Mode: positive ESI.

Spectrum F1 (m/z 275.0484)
mz = 108.045, height = 1, label = C6H6NO+
mz = 182.083, height = 3
mz = 184.073, height = 1
mz = 193.075, height = 10, label = C13H9N2+ from *c1ccc2[nH]c(-c3ccccc3)nc2c1
mz = 194.083, height = 53
mz = 195.089, height = 21
mz = 196.093, height = 2
mz = 209.069, height = 2
mz = 210.079, height = 4
mz = 211.085, height = 9, label = C13H11N2O+ loss of O2S
mz = 212.088, height = 1
mz = 226.074, height = 39
mz = 227.074, height = 5
mz = 275.048, height = 100, label = C13H11N2O3S+ (precursor)
Annotation: Level 2: Ensulizole | C13H10N2O3S | [M+H]+ | O=S(=O)(O)c1ccc2[nH]c(-c3ccccc3)nc2c1. It comes off at 192 s.

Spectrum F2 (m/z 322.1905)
mz = 108.058, height = 13
mz = 109.067, height = 4
mz = 121.055, height = 10
mz = 136.076, height = 90, label = C8H10NO+
mz = 137.082, height = 21
mz = 144.081, height = 9, label = C10H10N+
mz = 145.088, height = 35
mz = 148.062, height = 7
mz = 158.095, height = 6, label = C11H12N+
mz = 159.105, height = 4
mz = 160.112, height = 100, label = C11H14N+
mz = 161.115, height = 10
mz = 171.089, height = 6
mz = 307.166, height = 6
mz = 322.188, height = 12, label = C20H24N3O+ (precursor)
Annotation: Composition C20H24N3O+; not identified further. It comes off at 348 s.

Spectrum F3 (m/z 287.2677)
mz = 226.214, height = 100, label = C14H28NO+ loss of C2H7NO
mz = 227.217, height = 13
mz = 270.241, height = 11, label = C16H32NO2+ loss of NH3
mz = 271.243, height = 4
Annotation: Likely formula C16H34N2O2 ([M+H]+, ion C16H35N2O2+). It comes off at 369 s.
Candidates for C16H34N2O2 [M+H]+, with the chance of each: 0.47 N-[2-(2-hydroxyethylamino)ethyl]dodecanamide, CCCCCCCCCCCC(=O)NCCNCCO; 0.05 N-(2-aminoethyl)-N-(2-hydroxyethyl)dodecanamide, CCCCCCCCCCCC(=O)N(CCN)CCO; 0.48 something else

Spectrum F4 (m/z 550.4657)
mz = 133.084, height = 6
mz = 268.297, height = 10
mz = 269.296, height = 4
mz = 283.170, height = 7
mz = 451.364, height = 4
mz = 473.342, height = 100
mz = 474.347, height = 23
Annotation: Not annotated. It comes off at 489 s.

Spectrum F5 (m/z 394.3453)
mz = 134.097, height = 18, label = C9H12N+
mz = 251.166, height = 3
mz = 322.253, height = 18, label = C23H32N+ from *C(C)(C)c1ccc(Nc2ccc(C(C)(C)CC(C)(C)C)cc2)cc1
mz = 323.257, height = 9
mz = 324.263, height = 5
mz = 394.346, height = 100, label = C28H44N+ (precursor)
Annotation: [M+H]+, C28H43N, CC(C)(C)CC(C)(C)c1ccc(Nc2ccc(C(C)(C)CC(C)(C)C)cc2)cc1, DODPA [level 2]. It comes off at 721 s.

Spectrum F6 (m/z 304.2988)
mz = 91.055, height = 20, label = C7H7+
mz = 92.056, height = 5
mz = 212.236, height = 100, label = C14H30N+ loss of C7H8
mz = 213.240, height = 17
mz = 304.298, height = 76, label = C21H38N+ (precursor)
Annotation: Benzododecinium, CCCCCCCCCCCC[N+](C)(C)Cc1ccccc1 or a close isomer (C21H38N, [M]+). Likely class: Benzene and substituted derivatives. It comes off at 465 s.
Candidates for C21H38N [M]+, with the chance of each: 0.97 Benzododecinium, CCCCCCCCCCCC[N+](C)(C)Cc1ccccc1; 0.03 something else

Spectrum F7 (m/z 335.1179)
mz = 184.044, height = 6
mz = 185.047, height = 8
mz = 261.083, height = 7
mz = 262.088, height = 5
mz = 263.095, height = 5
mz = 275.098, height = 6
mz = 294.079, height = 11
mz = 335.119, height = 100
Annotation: Composition C21H20O2P+; not identified further. Likely class: Benzene and substituted derivatives. It comes off at 283 s.

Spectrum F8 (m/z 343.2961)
mz = 109.102, height = 3
mz = 183.174, height = 11, label = C12H23O+
mz = 240.233, height = 100, label = C15H30NO+
mz = 240.740, height = 3
mz = 241.235, height = 28
mz = 242.237, height = 2
Annotation: Composition C19H39N2O3+; not identified further. It comes off at 376 s.

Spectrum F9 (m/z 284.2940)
mz = 102.090, height = 11, label = C5H12NO+
mz = 116.106, height = 6, label = C6H14NO+
mz = 130.125, height = 5
mz = 200.198, height = 3
mz = 228.224, height = 3
mz = 284.293, height = 100, label = C18H38NO+ (precursor)
Annotation: Likely formula C18H37NO ([M+H]+, ion C18H38NO+). Likely class: Fatty Acyls. It comes off at 624 s.
Candidates for C18H37NO [M+H]+, with the chance of each: 0.47 Dodecanamide, N-hexyl-, CCCCCCCCCCCC(=O)NCCCCCC; 0.14 N-tridecylpentanamide, CCCCCCCCCCCCCNC(=O)CCCC; 0.04 N-ethylpalmitamide, CCCCCCCCCCCCCCCC(=O)NCC; 0.35 something else

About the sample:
Source given for the study: Homo sapiens
Instrument: maXis
Sample metadata: health: asthma; material: child mattress dust
Study: Mattress Dust
Keywords: asthma
